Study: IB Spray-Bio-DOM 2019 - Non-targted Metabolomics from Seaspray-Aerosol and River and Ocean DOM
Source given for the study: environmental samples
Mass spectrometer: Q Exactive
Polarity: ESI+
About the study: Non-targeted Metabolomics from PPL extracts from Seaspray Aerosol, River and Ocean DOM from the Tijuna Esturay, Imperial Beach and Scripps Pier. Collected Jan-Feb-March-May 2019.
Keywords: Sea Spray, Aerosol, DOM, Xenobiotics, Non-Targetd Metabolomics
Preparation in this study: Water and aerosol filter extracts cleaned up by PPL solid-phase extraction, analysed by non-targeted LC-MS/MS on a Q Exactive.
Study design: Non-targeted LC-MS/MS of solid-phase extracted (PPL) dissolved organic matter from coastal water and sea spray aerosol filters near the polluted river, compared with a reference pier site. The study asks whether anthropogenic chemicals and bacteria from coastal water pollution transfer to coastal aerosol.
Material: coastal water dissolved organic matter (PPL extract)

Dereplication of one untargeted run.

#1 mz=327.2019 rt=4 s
- 83.0494 : 38
- 87.0442 : 29
- 89.0599 : 999 C4H9O2+ from *CCOCCO
- 95.0490 : 36
- 102.8650 : 24
- 133.0861 : 606
- 137.1232 : 30
- 175.0759 : 31
- 175.1110 : 33
- 177.1124 : 123 C8H17O4+ from *CCOCCOCCOCCO
- 207.1017 : 34
- 283.1763 : 38
- 327.2005 : 92 C14H31O8+ (precursor)
ID: Best structure, with high confidence: heptaethylene glycol, OCCOCCOCCOCCOCCOCCOCCO (C14H30O8, [M+H]+). Likely class: Organooxygen compounds. Estimated probability 0.97.
Possible structures for C14H30O8 [M+H]+ (probability): heptaethylene glycol, OCCOCCOCCOCCOCCOCCOCCO: 97% | other: 3%

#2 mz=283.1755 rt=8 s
- 87.0443 : 28 C4H7O2+
- 89.0599 : 999 C4H9O2+
- 97.0650 : 30
- 109.0650 : 28
- 109.1015 : 28
- 131.0861 : 27
- 133.0862 : 471
- 135.0804 : 34
- 163.0753 : 27
- 177.1126 : 119 C8H17O4+
- 247.1326 : 29
- 265.1088 : 30
- 265.1429 : 39
- 283.1740 : 69 C12H27O7+ (precursor)
ID: C12H26O7, [M+H]+: Hexaethylene glycol or an isomer (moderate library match). OCCOCCOCCOCCOCCOCCO. Belongs to Organic oxygen compounds / Organooxygen compounds.

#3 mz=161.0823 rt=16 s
- 79.0293 : 114 C4H3N2+ loss of C4H6N2
- 92.0495 : 106 C6H6N+ loss of C2H3N3
- 93.0449 : 663 C5H5N2+ loss of C3H4N2
- 95.0605 : 162 C5H7N2+ loss of C3H2N2
- 96.0445 : 285
- 105.0700 : 82
- 108.0556 : 59 C5H6N3+ loss of C3H3N
- 111.0555 : 95
- 119.0606 : 220 C7H7N2+ loss of CH2N2
- 120.0558 : 922 C6H6N3+ loss of C2H3N
- 121.0637 : 227 C6H7N3+•
- 133.1014 : 63
- 134.0715 : 192 C7H8N3+ loss of HCN
- 161.0828 : 999 C8H9N4+ (precursor)
ID: Composition C8H9N4+; not identified further. Estimated probability 0.97.

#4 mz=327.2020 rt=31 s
- 83.0490 : 26
- 87.0443 : 46 C4H7O2+
- 89.0599 : 999 C4H9O2+ from *CCOCCO
- 107.0702 : 29
- 133.0862 : 576
- 177.1125 : 129 C8H17O4+ from *CCOCCOCCOCCO
- 220.8841 : 29
- 223.1136 : 24
- 248.8804 : 23
- 264.2946 : 28
- 280.9045 : 36
- 303.9226 : 42
- 327.2019 : 105 C14H31O8+ (precursor)
ID: Best structure, with high confidence: heptaethylene glycol, OCCOCCOCCOCCOCCOCCOCCO (C14H30O8, [M+H]+). Likely class: Organooxygen compounds. Estimated probability 0.96.
Possible structures for C14H30O8 [M+H]+ (probability): heptaethylene glycol, OCCOCCOCCOCCOCCOCCOCCO: 96% | other: 4%

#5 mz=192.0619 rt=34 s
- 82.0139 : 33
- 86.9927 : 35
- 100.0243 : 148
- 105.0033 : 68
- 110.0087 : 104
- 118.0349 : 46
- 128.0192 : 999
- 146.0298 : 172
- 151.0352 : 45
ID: No annotation.

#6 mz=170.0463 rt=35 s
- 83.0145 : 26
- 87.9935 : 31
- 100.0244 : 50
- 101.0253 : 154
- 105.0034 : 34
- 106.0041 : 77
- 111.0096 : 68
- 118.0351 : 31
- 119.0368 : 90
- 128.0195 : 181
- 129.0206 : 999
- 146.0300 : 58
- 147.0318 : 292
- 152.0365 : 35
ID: No confident match or formula.

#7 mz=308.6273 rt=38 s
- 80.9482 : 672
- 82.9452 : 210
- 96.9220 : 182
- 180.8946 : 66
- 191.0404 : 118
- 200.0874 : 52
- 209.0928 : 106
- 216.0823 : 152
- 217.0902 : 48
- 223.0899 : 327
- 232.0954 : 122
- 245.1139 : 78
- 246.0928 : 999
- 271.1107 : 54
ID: Unknown.

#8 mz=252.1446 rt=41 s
- 86.0967 : 26
- 104.1072 : 999 C5H14NO+
- 124.0759 : 28
- 132.1021 : 180 C6H14NO2+
- 252.1443 : 832 C10H22NO6+ (precursor)
ID: Ion formula probably C10H22NO6+. Estimated probability 0.80.

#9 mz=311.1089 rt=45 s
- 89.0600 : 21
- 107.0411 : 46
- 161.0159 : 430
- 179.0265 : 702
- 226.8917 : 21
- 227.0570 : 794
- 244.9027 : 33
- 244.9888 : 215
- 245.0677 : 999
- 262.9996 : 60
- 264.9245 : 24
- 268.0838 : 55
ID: Not annotated.

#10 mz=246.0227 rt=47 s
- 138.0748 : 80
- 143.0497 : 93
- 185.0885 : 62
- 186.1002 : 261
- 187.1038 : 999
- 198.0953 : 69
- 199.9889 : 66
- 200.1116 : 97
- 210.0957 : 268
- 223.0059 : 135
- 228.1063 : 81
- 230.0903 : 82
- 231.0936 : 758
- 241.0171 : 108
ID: Not annotated.

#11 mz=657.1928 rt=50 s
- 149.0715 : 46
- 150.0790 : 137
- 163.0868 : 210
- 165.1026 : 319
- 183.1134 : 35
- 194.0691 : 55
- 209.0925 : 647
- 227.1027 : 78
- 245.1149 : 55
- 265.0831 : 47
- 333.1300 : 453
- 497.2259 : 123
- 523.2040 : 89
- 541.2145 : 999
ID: Unknown.

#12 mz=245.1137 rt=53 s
- 113.0347 : 8
- 116.0707 : 10 C5H10NO2+
- 137.0711 : 22 C7H9N2O+
- 150.0789 : 12
- 151.0867 : 14 C8H11N2O+ loss of C2H6O4
- 170.0812 : 8
- 184.0844 : 13
- 186.1002 : 224
- 197.0924 : 14 C9H13N2O3+ loss of CH4O2
- 199.1079 : 18 C9H15N2O3+ loss of CH2O2
- 209.0924 : 46 C10H13N2O3+ loss of 2 H2O
- 227.1030 : 21 C10H15N2O4+ loss of H2O
- 230.0901 : 144 C9H14N2O5+•
- 245.1137 : 999 C10H17N2O5+ (precursor)
ID: Composition C10H17N2O5+; not identified further. Likely class: Carboxylic acids and derivatives. Estimated probability 1.00.

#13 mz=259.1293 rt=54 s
- 151.0869 : 13 C8H11N2O+
- 163.0869 : 10 C9H11N2O+ loss of C2H8O4
- 170.0813 : 13 C8H12NO3+ loss of C3H7NO2
- 184.0845 : 126 C8H12N2O3+•
- 185.0923 : 31 C8H13N2O3+ loss of C3H6O2
- 199.1078 : 10 C9H15N2O3+ loss of C2H4O2
- 208.0848 : 9
- 211.1079 : 11 C10H15N2O3+ loss of CH4O2
- 212.0792 : 30 C9H12N2O4+•
- 213.0872 : 71 C9H13N2O4+ loss of C2H6O
- 223.1081 : 44 C11H15N2O3+ loss of 2 H2O
- 241.1187 : 12 C11H17N2O4+ loss of H2O
- 244.1058 : 235 C10H16N2O5+•
- 259.1292 : 999 C11H19N2O5+ (precursor)
ID: Ion C11H19N2O5+, likely [M+H]+ of C11H18N2O5; structure open. Estimated probability 1.00.
Possible structures for C11H18N2O5 [M+H]+ (probability): aplysiapalythine C, CN=C1CC(O)(CO)CC(NCC(=O)O)=C1OC: 29% | COC1=C(NC=C(O)CO)CC(O)(CO)CC1=N (in silico): 6% | other: 65%

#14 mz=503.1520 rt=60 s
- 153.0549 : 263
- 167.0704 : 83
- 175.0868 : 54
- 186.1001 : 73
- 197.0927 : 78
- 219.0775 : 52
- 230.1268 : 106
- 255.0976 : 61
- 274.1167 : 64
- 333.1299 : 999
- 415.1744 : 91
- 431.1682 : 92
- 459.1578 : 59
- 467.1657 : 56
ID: Unknown.

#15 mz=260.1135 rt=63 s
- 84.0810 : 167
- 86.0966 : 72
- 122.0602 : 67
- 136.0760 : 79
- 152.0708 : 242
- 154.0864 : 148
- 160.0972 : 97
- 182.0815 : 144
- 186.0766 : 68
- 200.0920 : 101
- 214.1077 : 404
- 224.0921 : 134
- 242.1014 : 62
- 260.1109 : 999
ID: Unassigned.

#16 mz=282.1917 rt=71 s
- 88.0759 : 375 C4H10NO+
- 89.0600 : 21
- 114.0916 : 87 C6H12NO+
- 132.1022 : 590 C6H14NO2+
- 136.0621 : 123
- 150.0774 : 20
- 176.1288 : 59 C8H18NO3+
- 218.0826 : 23
- 220.1548 : 121 C10H22NO4+ loss of C2H6O2
- 236.1285 : 29
- 264.0519 : 20
- 264.0880 : 28
- 264.1841 : 24
- 282.1922 : 999 C12H28NO6+ (precursor)
ID: Ion C12H28NO6+, likely [M+H]+ of C12H27NO6; structure open. Estimated probability 0.97.

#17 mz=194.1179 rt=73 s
- 88.0395 : 40 C3H6NO2+
- 121.0886 : 38 C8H11N+•
- 134.0965 : 40 C9H12N+ loss of C2H4O2
- 135.0443 : 53 C8H7O2+ loss of C3H9N
- 136.0759 : 27 C8H10NO+ loss of C3H6O
- 148.0760 : 22 C9H10NO+ loss of C2H6O
- 148.1121 : 30 C10H14N+ loss of CH2O2
- 150.0553 : 27 C8H8NO2+ loss of C3H8
- 150.0915 : 33 C9H12NO+ loss of C2H4O
- 151.0756 : 51 C9H11O2+ loss of C2H5N
- 165.0914 : 34 C10H13O2+ loss of CH3N
- 176.0704 : 29
- 176.1071 : 114 C11H14NO+ loss of H2O
- 194.1177 : 999 C11H16NO2+ (precursor)
ID: Composition C11H16NO2+; not identified further. Estimated probability 0.98.

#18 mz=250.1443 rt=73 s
- 107.0494 : 26 C7H7O+
- 123.0446 : 22 C7H7O2+
- 124.0760 : 54 C7H10NO+
- 145.0651 : 140 C10H9O+
- 173.0603 : 16 C11H9O2+ loss of C3H11NO
- 190.0855 : 17
- 190.1229 : 23 C12H16NO+ loss of C2H4O2
- 191.0700 : 87 C11H11O3+ loss of C3H9N
- 204.1024 : 42 C12H14NO2+ loss of C2H6O
- 205.0967 : 20
- 206.1161 : 17
- 232.0967 : 68
- 232.1350 : 27
- 250.1445 : 999 C14H20NO3+ (precursor)
ID: Composition C14H20NO3+; not identified further. Estimated probability 0.98.

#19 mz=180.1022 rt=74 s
- 97.9916 : 39
- 107.0732 : 28 C7H9N+•
- 116.0021 : 39
- 120.0814 : 12 C8H10N+ loss of C2H4O2
- 121.0888 : 33 C8H11N+•
- 134.0123 : 9
- 134.0599 : 11 C8H8NO+ loss of C2H6O
- 134.0966 : 56 C9H12N+ loss of CH2O2
- 136.0760 : 10 C8H10NO+ loss of C2H4O
- 152.0709 : 56 C8H10NO2+ loss of C2H4
- 162.0554 : 28
- 162.0916 : 205 C10H12NO+ loss of H2O
- 163.0869 : 15
- 180.1021 : 999 C10H14NO2+ (precursor)
ID: Ion C10H14NO2+, likely [M+H]+ of C10H13NO2; structure open. Estimated probability 0.92.
Possible structures for C10H13NO2 [M+H]+ (probability): fusaric acid, CCCCc1ccc(C(=O)O)nc1: 20% | 3-(5-ethyl-2-pyridinyl)propanoic acid, CCc1ccc(CCC(=O)O)nc1: 4% | other: 76%

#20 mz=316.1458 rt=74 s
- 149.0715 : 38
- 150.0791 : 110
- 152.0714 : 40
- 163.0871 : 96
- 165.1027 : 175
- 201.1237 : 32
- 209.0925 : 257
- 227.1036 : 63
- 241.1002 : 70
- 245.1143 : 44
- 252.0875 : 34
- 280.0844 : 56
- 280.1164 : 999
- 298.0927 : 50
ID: Not annotated.

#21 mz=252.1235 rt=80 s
- 83.0496 : 21 C5H7O+
- 104.1069 : 17 C5H14NO+
- 111.0443 : 76 C6H7O2+
- 124.0760 : 175 C7H10NO+
- 133.0652 : 18 C9H9O+
- 136.0620 : 58
- 188.1075 : 14 C12H14NO+ loss of CH2O2 + H2O
- 192.1008 : 18
- 192.1384 : 21
- 206.1175 : 22 C12H16NO2+ loss of CH2O2
- 234.0769 : 34
- 234.1129 : 109 C13H16NO3+ loss of H2O
- 234.1466 : 15
- 252.1238 : 999 C13H18NO4+ (precursor)
ID: Composition C13H18NO4+; not identified further. Estimated probability 1.00.

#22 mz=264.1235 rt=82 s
- 134.0813 : 26
- 144.0658 : 908 C6H10NO3+
- 190.0713 : 127
- 196.0969 : 59 C10H14NO3+ loss of C4H4O
- 202.1232 : 19
- 218.1174 : 27
- 220.1328 : 27
- 246.1127 : 57 C14H16NO3+ loss of H2O
- 264.1242 : 999 C14H18NO4+ (precursor)
ID: Ion C14H18NO4+, likely [M+H]+ of C14H17NO4; structure open. Estimated probability 0.78.
Possible structures for C14H17NO4 [M+H]+ (probability): 2-morpholin-4-yl-4-oxo-4-phenylbutanoic acid, O=C(CC(C(=O)O)N1CCOCC1)c1ccccc1: 31% | other: 69%

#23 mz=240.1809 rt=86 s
- 89.0599 : 525 C4H9O2+
- 103.0392 : 35
- 107.0705 : 62 C4H11O3+
- 133.0861 : 312
- 151.0967 : 48 C6H15O4+ loss of C4H11NO
- 177.1124 : 57 C8H17O4+ loss of C2H9NO
- 195.1230 : 999 C8H19O5+ loss of C2H7N
- 222.0758 : 48
- 222.1489 : 22
ID: Ion C10H26NO5+, likely [M+NH4]+ of C10H22O5; structure open. Likely class: Organooxygen compounds. Estimated probability 0.94.
Possible structures for C10H22O5 [M+NH4]+ (probability): 3,6,9,12-Tetraoxatetradecan-1-ol, CCOCCOCCOCCOCCO: 43% | other: 57%

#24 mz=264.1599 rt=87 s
- 144.0658 : 104 C6H10NO3+
- 162.0916 : 7 C10H12NO+
- 181.1466 : 5
- 190.0710 : 12
- 196.0972 : 28 C10H14NO3+ loss of C5H8
- 200.1076 : 6 C13H14NO+ loss of C2H8O2
- 201.1241 : 5
- 202.1241 : 9
- 218.1173 : 10 C13H16NO2+ loss of C2H6O
- 220.1332 : 9 C13H18NO2+ loss of C2H4O
- 246.1122 : 23
- 246.1495 : 11 C15H20NO2+ loss of H2O
- 247.1092 : 7
- 264.1599 : 999 C15H22NO3+ (precursor)
ID: Composition C15H22NO3+; not identified further. Estimated probability 0.94.

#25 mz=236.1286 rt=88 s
- 88.0758 : 15 C4H10NO+
- 95.0491 : 12 C6H7O+
- 113.0599 : 13 C6H9O2+
- 124.0758 : 16 C7H10NO+
- 146.0814 : 21 C6H12NO3+ loss of C7H6
- 162.0913 : 12 C10H12NO+ loss of C3H6O2
- 165.0658 : 11
- 176.1073 : 31 C11H14NO+ loss of C2H4O2
- 190.0858 : 22 C11H12NO2+ loss of C2H6O
- 190.1222 : 22 C12H16NO+ loss of CH2O2
- 192.1022 : 10 C11H14NO2+ loss of C2H4O
- 218.0812 : 24
- 218.1182 : 51 C13H16NO2+ loss of H2O
- 236.1285 : 999 C13H18NO3+ (precursor)
ID: Composition C13H18NO3+; not identified further. Estimated probability 0.99.

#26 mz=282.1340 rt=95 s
- 88.0759 : 340 C4H10NO+
- 149.0963 : 91 C10H13O+
- 150.0785 : 40
- 151.0755 : 97 C9H11O2+
- 178.0867 : 128 C10H12NO2+
- 191.1074 : 45 C12H15O2+ loss of C2H5NO3
- 194.1177 : 92 C11H16NO2+ loss of C3H4O3
- 195.1232 : 59
- 224.0924 : 115 C11H14NO4+ loss of C3H6O
- 236.1283 : 271 C13H18NO3+ loss of CH2O2
- 240.1234 : 44 C12H18NO4+ loss of C2H2O
- 264.0879 : 51
- 264.1252 : 50
- 282.1346 : 999 C14H20NO5+ (precursor)
ID: Ion C14H20NO5+, likely [M+H]+ of C14H19NO5; structure open. Estimated probability 0.97.

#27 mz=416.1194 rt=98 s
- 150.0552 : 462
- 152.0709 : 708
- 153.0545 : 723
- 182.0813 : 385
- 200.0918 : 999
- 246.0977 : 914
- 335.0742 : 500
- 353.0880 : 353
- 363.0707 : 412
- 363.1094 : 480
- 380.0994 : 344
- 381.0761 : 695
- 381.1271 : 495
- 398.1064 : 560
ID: Not annotated.

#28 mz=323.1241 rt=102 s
- 86.0968 : 36 C5H12N+
- 173.0965 : 32 C12H13O+
- 259.1066 : 58
- 260.0919 : 44 C14H14NO4+ loss of CH5NO2
- 261.1250 : 87
- 263.1027 : 34 C13H15N2O4+ loss of C2H4O2
- 277.1188 : 106 C14H17N2O4+ loss of CH2O2
- 279.1345 : 41 C14H19N2O4+ loss of CO2
- 287.1026 : 40 C15H15N2O4+ loss of 2 H2O
- 305.0763 : 82
- 305.1138 : 379 C15H17N2O5+ loss of H2O
- 305.1475 : 69
- 306.0989 : 52
- 323.1247 : 999 C15H19N2O6+ (precursor)
ID: Composition C15H19N2O6+; not identified further. Estimated probability 0.99.

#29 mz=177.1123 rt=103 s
- 87.0443 : 30
- 89.0599 : 999 C4H9O2+ loss of C4H8O2
- 93.0701 : 31
- 103.0391 : 72 C4H7O3+ loss of C4H10O
- 128.9510 : 91
- 131.0856 : 55
- 133.0859 : 86
- 134.0347 : 44
- 135.9455 : 49
- 146.9613 : 103
- 149.0236 : 174
- 153.9563 : 31
- 159.0807 : 51
- 177.1134 : 144 C8H17O4+ (precursor)
ID: Composition C8H17O4+; not identified further. Estimated probability 0.98.

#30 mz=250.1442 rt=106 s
- 142.0869 : 14 C7H12NO2+
- 154.0868 : 23 C8H12NO2+ loss of C6H8O
- 176.1068 : 30 C11H14NO+ loss of C3H6O2
- 188.1070 : 15 C12H14NO+ loss of C2H6O2
- 188.1267 : 18
- 190.1224 : 29 C12H16NO+ loss of C2H4O2
- 197.0816 : 18
- 204.1026 : 19 C12H14NO2+ loss of C2H6O
- 204.1393 : 16 C13H18NO+ loss of CH2O2
- 206.1163 : 24
- 215.0913 : 13
- 232.0964 : 44
- 232.1337 : 58 C14H18NO2+ loss of H2O
- 250.1445 : 999 C14H20NO3+ (precursor)
ID: Composition C14H20NO3+; not identified further. Estimated probability 1.00.
